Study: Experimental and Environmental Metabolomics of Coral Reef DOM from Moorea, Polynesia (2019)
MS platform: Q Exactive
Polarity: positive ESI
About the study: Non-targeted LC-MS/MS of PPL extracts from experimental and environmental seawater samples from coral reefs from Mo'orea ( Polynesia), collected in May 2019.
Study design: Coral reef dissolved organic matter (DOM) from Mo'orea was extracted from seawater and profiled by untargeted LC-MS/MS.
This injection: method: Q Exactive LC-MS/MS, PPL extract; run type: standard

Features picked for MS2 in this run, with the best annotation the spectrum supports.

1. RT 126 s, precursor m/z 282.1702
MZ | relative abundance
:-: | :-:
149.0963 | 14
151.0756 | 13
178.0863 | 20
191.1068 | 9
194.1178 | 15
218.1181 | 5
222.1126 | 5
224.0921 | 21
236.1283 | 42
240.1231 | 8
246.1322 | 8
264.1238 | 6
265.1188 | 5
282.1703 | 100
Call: Ion formula C15H24NO4+; adduct and structure open.
Assigned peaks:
149.0963 C10H13O+
151.0756 C9H11O2+
178.0863 C10H12NO2+
191.1068 C12H15O2+ (loss of C3H9NO2)
194.1178 C11H16NO2+ (loss of C4H8O2)
218.1181 C13H16NO2+ (loss of C2H8O2)
222.1126 C12H16NO3+ (loss of C3H8O)
224.0921 C11H14NO4+ (loss of C4H10)
236.1283 C13H18NO3+ (loss of C2H6O)
240.1231 C12H18NO4+ (loss of C3H6)
282.1703 C15H24NO4+ precursor

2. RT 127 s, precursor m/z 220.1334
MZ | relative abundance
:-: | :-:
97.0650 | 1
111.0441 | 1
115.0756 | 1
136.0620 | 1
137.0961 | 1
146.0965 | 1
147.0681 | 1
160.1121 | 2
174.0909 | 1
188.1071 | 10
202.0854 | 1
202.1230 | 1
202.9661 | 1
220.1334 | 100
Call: Ion formula C13H18NO2+; adduct and structure open.
Assigned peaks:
97.0650 C6H9O+
111.0441 C6H7O2+
115.0756 C6H11O2+
137.0961 C9H13O+ (loss of C4H5NO)
146.0965 C10H12N+ (loss of C3H6O2)
160.1121 C11H14N+ (loss of C2H4O2)
174.0909 C11H12NO+ (loss of C2H6O)
188.1071 C12H14NO+ (loss of CH4O)
202.1230 C13H16NO+ (loss of H2O)
220.1334 C13H18NO2+ precursor

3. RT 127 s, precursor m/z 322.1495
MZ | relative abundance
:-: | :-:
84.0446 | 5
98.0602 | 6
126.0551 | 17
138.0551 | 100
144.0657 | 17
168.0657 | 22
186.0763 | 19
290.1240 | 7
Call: Likely formula C13H23NO8 ([M+H]+, ion C13H24NO8+). Class: Organooxygen compounds.
Assigned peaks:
84.0446 C4H6NO+
98.0602 C5H8NO+
126.0551 C6H8NO2+
138.0551 C7H8NO2+
144.0657 C6H10NO3+
168.0657 C8H10NO3+
186.0763 C8H12NO4+
290.1240 C12H20NO7+ (loss of CH4O)
Structure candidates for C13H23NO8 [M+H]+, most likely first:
COC(=O)C(C)OC1C(O)C(CO)OC(OC)C1NC(C)=O: 30%
CC(=O)NC1C(OCCCCC(=O)O)OC(CO)C(O)C1O: 3%
other: 67%

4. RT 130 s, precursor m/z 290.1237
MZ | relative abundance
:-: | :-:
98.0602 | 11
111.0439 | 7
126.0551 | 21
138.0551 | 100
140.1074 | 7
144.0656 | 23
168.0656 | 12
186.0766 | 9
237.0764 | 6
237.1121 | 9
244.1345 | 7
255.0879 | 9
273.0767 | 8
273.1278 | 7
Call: Ion formula C12H20NO7+; adduct and structure open. Class: Organooxygen compounds.
Assigned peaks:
98.0602 C5H8NO+
111.0439 C6H7O2+
126.0551 C6H8NO2+
138.0551 C7H8NO2+
140.1074 C8H14NO+
144.0656 C6H10NO3+
168.0656 C8H10NO3+
186.0766 C8H12NO4+
237.0764 C12H13O5+ (loss of 2 H2O + NH3)

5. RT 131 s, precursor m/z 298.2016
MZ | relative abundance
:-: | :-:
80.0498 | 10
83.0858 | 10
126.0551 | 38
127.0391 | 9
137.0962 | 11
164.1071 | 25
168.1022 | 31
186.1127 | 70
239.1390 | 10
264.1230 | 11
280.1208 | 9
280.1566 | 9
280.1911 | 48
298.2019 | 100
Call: Ion formula C16H28NO4+; adduct and structure open.
Assigned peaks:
80.0498 C5H6N+
83.0858 C6H11+
126.0551 C6H8NO2+
127.0391 C6H7O3+
137.0962 C9H13O+
164.1071 C10H14NO+
168.1022 C9H14NO2+
186.1127 C9H16NO3+
280.1911 C16H26NO3+ (loss of H2O)
298.2019 C16H28NO4+ precursor
